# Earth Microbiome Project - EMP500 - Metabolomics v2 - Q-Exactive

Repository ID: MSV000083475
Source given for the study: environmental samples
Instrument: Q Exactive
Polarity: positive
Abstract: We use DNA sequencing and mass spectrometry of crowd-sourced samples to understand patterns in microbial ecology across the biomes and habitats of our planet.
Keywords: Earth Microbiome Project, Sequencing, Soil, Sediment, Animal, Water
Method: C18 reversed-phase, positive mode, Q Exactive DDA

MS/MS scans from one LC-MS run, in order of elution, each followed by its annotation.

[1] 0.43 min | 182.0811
strong (>30%): 123.044 [C7H7O2+] 136.076 [C8H10NO+] 165.054 [C9H9O3+]
medium (5-30%): 91.054 [C7H7+] 119.049 [C8H7O+] 121.065 [C8H9O+] 122.096 147.044 [C9H7O2+] 159.013 164.070 164.090 164.107 176.973 182.081 [C9H12NO3+ precursor]
weak (<5%): 95.060
Result: Level 3: C9H11NO3 | [M+H]+ | Tyrosine or isomer | NC(Cc1ccc(O)cc1)C(=O)O. Compound class: Organic acids and derivatives / Carboxylic acids and derivatives.

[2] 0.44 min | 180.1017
strong (>30%): 162.091 [C10H12NO+] 180.102 [C10H14NO2+ precursor]
medium (5-30%): 124.039 [C6H6NO2+] 134.096 [C9H12N+]
weak (<5%): 57.070 [C4H9+]
Result: C10H14NO2+; most likely C10H13NO2 as [M+H]+. No structure assigned.
Candidates for C10H13NO2 [M+H]+, with the chance of each: fusaric acid, CCCCc1ccc(C(=O)O)nc1: 9%; 3-(5-ethyl-2-pyridinyl)propanoic acid, CCc1ccc(CCC(=O)O)nc1: 4%; other: 87%

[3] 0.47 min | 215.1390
strong (>30%): 72.081 [C4H10N+ valine immonium] 116.071 [C5H10NO2+ from *N1CCCC1C(=O)O]
medium (5-30%): 70.065 [C4H8N+ pyrrolinium (proline/pyrrolidine immonium)] 215.139 [C10H19N2O3+ precursor]
Result: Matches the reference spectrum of Valylproline. Formula C10H18N2O3, ion [M+H]+, structure CC(C)C(N)C(=O)N1CCCC1C(=O)O. Compound class: Organic acids and derivatives > Carboxylic acids and derivatives.

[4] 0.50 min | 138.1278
strong (>30%): 138.128 [C9H16N+ precursor]
medium (5-30%): 121.028 121.101
weak (<5%): 55.935 82.065 [C5H8N+] 93.070 [C7H9+] 95.049 95.060 96.081 [C6H10N+] 105.070 121.065 128.951
Result: Ion formula C9H16N+; adduct and structure open.

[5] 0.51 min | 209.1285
strong (>30%): 209.128 [C11H17N2O2+ precursor]
medium (5-30%): 121.065 [C8H9O+] 149.107 [C9H13N2+] 191.118 [C11H15N2O+]
weak (<5%): 70.065 [C4H8N+] 149.097 [C10H13O+] 150.055 [C8H8NO2+] 163.123 [C10H15N2+] 191.081
Result: Ion formula C11H17N2O2+; adduct and structure open.

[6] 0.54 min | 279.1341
strong (>30%): 116.071 [C5H10NO2+ from *N1CCCC1C(=O)O] 136.076 [C8H10NO+ tyrosine immonium]
medium (5-30%): 70.065 [C4H8N+ pyrrolinium (proline/pyrrolidine immonium)] 114.055 [C5H8NO2+ from *N1CCCC1C(=O)O] 279.134 [C14H19N2O4+ precursor]
weak (<5%): 91.054 [C7H7+ benzyl/tropylium] 119.049 [C8H7O+] 147.044 [C9H7O2+] 149.024
Result: tyrosyl-proline, C14H18N2O4, [M+H]+, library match (level 2). SMILES NC(Cc1ccc(O)cc1)C(=O)N1CCCC1C(=O)O. (Organic acids and derivatives > Carboxylic acids and derivatives)

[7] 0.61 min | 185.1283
strong (>30%): 126.091 [C7H12NO+]
medium (5-30%): 86.097 [C5H12N+] 98.060 [C5H8NO+] 100.076 [C5H10NO+] 125.107 [C7H13N2+] 143.118 [C7H15N2O+] 185.128 [C9H17N2O2+ precursor]
weak (<5%): 72.081 [C4H10N+]
Result: Ion formula C9H17N2O2+; adduct and structure open.

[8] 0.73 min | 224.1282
strong (>30%): 121.065 [C8H9O+] 224.128 [C12H18NO3+ precursor]
medium (5-30%): 60.045 [C2H6NO+] 188.107 [C12H14NO+] 206.117 [C12H16NO2+]
weak (<5%): 93.070 [C7H9+] 150.092 [C9H12NO+] 159.081 [C11H11O+] 161.096 [C11H13O+] 165.055 [C9H9O3+]
Result: Ion formula C12H18NO3+; adduct and structure open.

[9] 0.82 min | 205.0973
strong (>30%): 146.060 [C9H8NO+] 188.071 [C11H10NO2+]
medium (5-30%): 118.065 [C8H8N+] 120.081 132.081 [C9H10N+] 144.081 [C10H10N+] 159.092 [C10H11N2+] 187.087 205.097 [C11H13N2O2+ precursor]
Result: [M+H]+, C11H12N2O2, NC(Cc1c[nH]c2ccccc12)C(=O)O, Tryptophan [level 2] Ambiguous: O=C(O)CNCc1c[nH]c2ccccc12 fits too. Belongs to Organoheterocyclic compounds > Indoles and derivatives.

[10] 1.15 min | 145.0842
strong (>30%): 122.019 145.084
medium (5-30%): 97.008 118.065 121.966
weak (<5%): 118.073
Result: Not annotated.

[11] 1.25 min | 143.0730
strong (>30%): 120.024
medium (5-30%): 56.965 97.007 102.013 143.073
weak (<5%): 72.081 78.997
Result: No annotation.

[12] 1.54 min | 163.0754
strong (>30%): 105.034 [C7H5O+]
medium (5-30%): 146.024 163.075 [C10H11O2+ precursor]
Result: Ion formula C10H11O2+; adduct and structure open.
Candidates for C10H10O2 [M+H]+, with the chance of each: Allyl benzoate, C=CCOC(=O)c1ccccc1: 30%; Benzoylacetone, CC(=O)CC(=O)c1ccccc1: 17%; other: 53%

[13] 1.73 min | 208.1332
strong (>30%): 190.122 [C12H16NO+] 208.133 [C12H18NO2+ precursor]
medium (5-30%): 149.059 [C9H9O2+] 162.128 [C11H16N+]
weak (<5%): 58.065 [C3H8N+]
Result: Ion formula C12H18NO2+; adduct and structure open.

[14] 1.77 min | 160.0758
strong (>30%): 160.076 [C10H10NO+ precursor]
medium (5-30%): 100.112 113.964 118.065 [C8H8N+] 131.974 132.044 [C8H6NO+] 132.081 [C9H10N+] 142.065 [C10H8N+]
weak (<5%): 55.935 72.937 90.948 115.054 [C9H7+] 117.057 141.958
Result: Ion formula C10H10NO+; adduct and structure open.
Candidates for C10H9NO [M+H]+, with the chance of each: Indole-3-acetaldehyde, O=CCc1c[nH]c2ccccc12: 38%; other: 62%

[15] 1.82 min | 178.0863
strong (>30%): 160.076 [C10H10NO+]
medium (5-30%): 58.065 [C3H8N+] 118.065 [C8H8N+] 119.049 [C8H7O+] 132.044 [C8H6NO+] 132.081 [C9H10N+] 150.055 [C8H8NO2+] 178.086 [C10H12NO2+ precursor]
weak (<5%): 91.054 [C7H7+] 142.065 [C10H8N+] 161.079
Result: C10H12NO2+; most likely C10H11NO2 as [M+H]+. No structure assigned.
Candidates for C10H11NO2 [M+H]+, with the chance of each: 3-(2-hydroxyethyl)-1,3-dihydroindol-2-one, O=C1Nc2ccccc2C1CCO: 9%; 3-hydroxy-1,3,4,5-tetrahydro-1-benzazepin-2-one, O=C1Nc2ccccc2CCC1O: 8%; 3a-Hydroxyfuroindoline, OC12CCOC1Nc1ccccc12: 4%; CC1c2ccccc2NC(=O)C1O (in silico): 3%; other: 76%

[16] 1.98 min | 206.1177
strong (>30%): 178.123 [C11H16NO+] 206.118 [C12H16NO2+ precursor]
medium (5-30%): 160.112 [C11H14N+] 188.107 [C12H14NO+]
Result: Ion formula C12H16NO2+; adduct and structure open.

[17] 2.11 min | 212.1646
strong (>30%): 124.076 [C7H10NO+] 194.154 [C12H20NO+] 212.164 [C12H22NO2+ precursor]
medium (5-30%): 84.045 [C4H6NO+] 150.128 [C10H16N+] 194.100
weak (<5%): 81.070 [C6H9+] 95.086 [C7H11+] 98.060 [C5H8NO+] 138.092 [C8H12NO+]
Result: C12H22NO2+; most likely C12H21NO2 as [M+H]+. No structure assigned.

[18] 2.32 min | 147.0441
strong (>30%): 119.049 [C8H7O+] 147.044 [C9H7O2+ precursor]
medium (5-30%): 91.054 [C7H7+] 124.015
weak (<5%): 84.044 119.086 123.964 142.026
Result: Ion formula C9H7O2+; adduct and structure open.

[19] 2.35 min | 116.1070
strong (>30%): 70.065 [C4H8N+] 116.107 [C6H14NO+ precursor]
medium (5-30%): 56.965 71.086 [C5H11+] 74.060 [C3H8NO+] 74.938 88.076 [C4H10NO+] 92.948
weak (<5%): 57.034 [C3H5O+] 57.070 [C4H9+] 57.935 99.081 [C6H11O+] 110.958
Result: Ion formula C6H14NO+; adduct and structure open. Class: Fatty Acyls.

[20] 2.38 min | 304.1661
strong (>30%): 72.081 [C4H10N+] 159.092 [C10H11N2+] 188.070 [C11H10NO2+] 205.097 [C11H13N2O2+]
medium (5-30%): 55.055 [C4H7+] 130.065 [C9H8N+] 132.081 [C9H10N+] 144.081 [C10H10N+] 146.060 [C9H8NO+] 286.180 287.141
weak (<5%): 116.071 [C5H10NO2+] 227.096
Result: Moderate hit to Val-trp, C(N)(C(=O)NC(Cc1c[nH]c2ccccc12)C(=O)O)C(C)C; C16H21N3O3 as [M+H]+. The formula is firmer than the structure. (Carboxylic acids and derivatives)

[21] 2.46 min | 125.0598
strong (>30%): 65.039 [C5H5+] 111.044 [C6H7O2+] 125.060 [C7H9O2+ precursor]
medium (5-30%): 55.935 93.034 [C6H5O+] 97.008 97.065 [C6H9O+] 110.036
weak (<5%): 79.054 [C6H7+]
Result: Ion formula C7H9O2+; adduct and structure open.
Candidates for C7H8O2 [M+H]+, with the chance of each: Guaiacol, COc1ccccc1O: 27%; other: 73%

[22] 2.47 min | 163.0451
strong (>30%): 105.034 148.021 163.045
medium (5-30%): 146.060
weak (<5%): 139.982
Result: No confident match or formula.

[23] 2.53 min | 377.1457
strong (>30%): 243.087 [C12H11N4O2+ from *n1c2nc(=O)[nH]c(=O)c-2nc2cc(C)c(C)cc21] 377.146 [C17H21N4O6+ precursor]
medium (5-30%): 57.034 [C3H5O+] 69.034 [C4H5O+] 99.044 [C5H7O2+] 172.087 [C10H10N3+]
weak (<5%): 71.013 [C3H3O2+] 71.049 [C4H7O+]
Result: [M+H]+, C17H20N4O6, Cc1cc2nc3c(=O)[nH]c(=O)nc-3n(CC(O)C(O)C(O)CO)c2cc1C, Riboflavin [level 2]. Belongs to Organoheterocyclic compounds > Pteridines and derivatives.

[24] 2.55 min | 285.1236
strong (>30%): 70.065 [C4H8N+] 114.055 [C5H8NO2+] 130.065 [C9H8N+] 144.080 [C10H10N+] 170.060 [C11H8NO+] 285.122 [C16H17N2O3+ precursor]
medium (5-30%): 58.961 70.948 81.928 86.096 116.070 [C5H10NO2+] 126.167 172.076 [C11H10NO+] 203.107 [C13H15O2+] 213.048 221.125 241.080 253.085
Result: Ion formula C16H17N2O3+; adduct and structure open. Class: Carboxylic acids and derivatives.
Candidates for C16H18N2O4 [M+H-H2O]+, with the chance of each: O=C(O)C1CCCN1C(=O)C(O)Cc1c[nH]c2ccccc12 (in silico): 13%; other: 87%

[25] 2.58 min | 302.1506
strong (>30%): 159.092 [C10H11N2+] 285.123 [C16H17N2O3+]
medium (5-30%): 70.065 114.055 116.071 130.065 132.081 [C9H10N+] 144.081 [C10H10N+] 170.060 [C11H8NO+] 171.077 172.075
weak (<5%): 257.128 [C15H17N2O2+] 284.222
Result: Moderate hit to trp-pro, NC(Cc1c[nH]c2ccccc12)C(=O)N1CCCC1C(=O)O; C16H19N3O3 as [M+H]+. The formula is firmer than the structure. Compound class: Organic acids and derivatives / Carboxylic acids and derivatives.

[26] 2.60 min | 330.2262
strong (>30%): 116.107 [C6H14NO+] 330.229 [C17H32NO5+ precursor]
medium (5-30%): 72.081 [C4H10N+] 76.076 [C3H10NO+] 81.070 [C6H9+] 86.097 [C5H12N+] 115.039 [C5H7O3+] 123.117 [C9H15+] 171.149
weak (<5%): 84.081 [C5H10N+] 142.123 [C8H16NO+] 199.144
Result: C17H32NO5+; most likely C17H31NO5 as [M+H]+. No structure assigned. Class: Fatty Acyls.
Candidates for C17H31NO5 [M+H]+, with the chance of each: COCCN1C(C)(C)CC(OC(=O)CCCC(=O)O)CC1(C)C (in silico): 9%; COCCN1C(C)(C)CC(OC(=O)CCC(=O)OC)CC1(C)C (in silico): 6%; other: 85%

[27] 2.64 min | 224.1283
strong (>30%): 178.123 [C11H16NO+] 224.128 [C12H18NO3+ precursor]
medium (5-30%): 94.065 [C6H8N+] 122.060 [C7H8NO+] 160.112 [C11H14N+]
Result: Ion formula C12H18NO3+; adduct and structure open.

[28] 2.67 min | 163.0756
strong (>30%): 105.034 [C7H5O+]
medium (5-30%): 131.049 [C9H7O+] 146.060 163.075 [C10H11O2+ precursor]
Result: Ion formula C10H11O2+; adduct and structure open.
Candidates for C10H10O2 [M+H]+, with the chance of each: Allyl benzoate, C=CCOC(=O)c1ccccc1: 29%; Benzoylacetone, CC(=O)CC(=O)c1ccccc1: 5%; other: 66%

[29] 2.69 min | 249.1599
strong (>30%): 231.150 [C14H19N2O+] 249.160 [C14H21N2O2+ precursor]
medium (5-30%): 174.115 [C11H14N2+•] 203.155 [C13H19N2+]
weak (<5%): 151.039 161.097 [C11H13O+] 171.081 [C12H11O+] 187.075 189.127 [C13H17O+] 203.071
Result: C14H21N2O2+; most likely C14H20N2O2 as [M+H]+. No structure assigned.
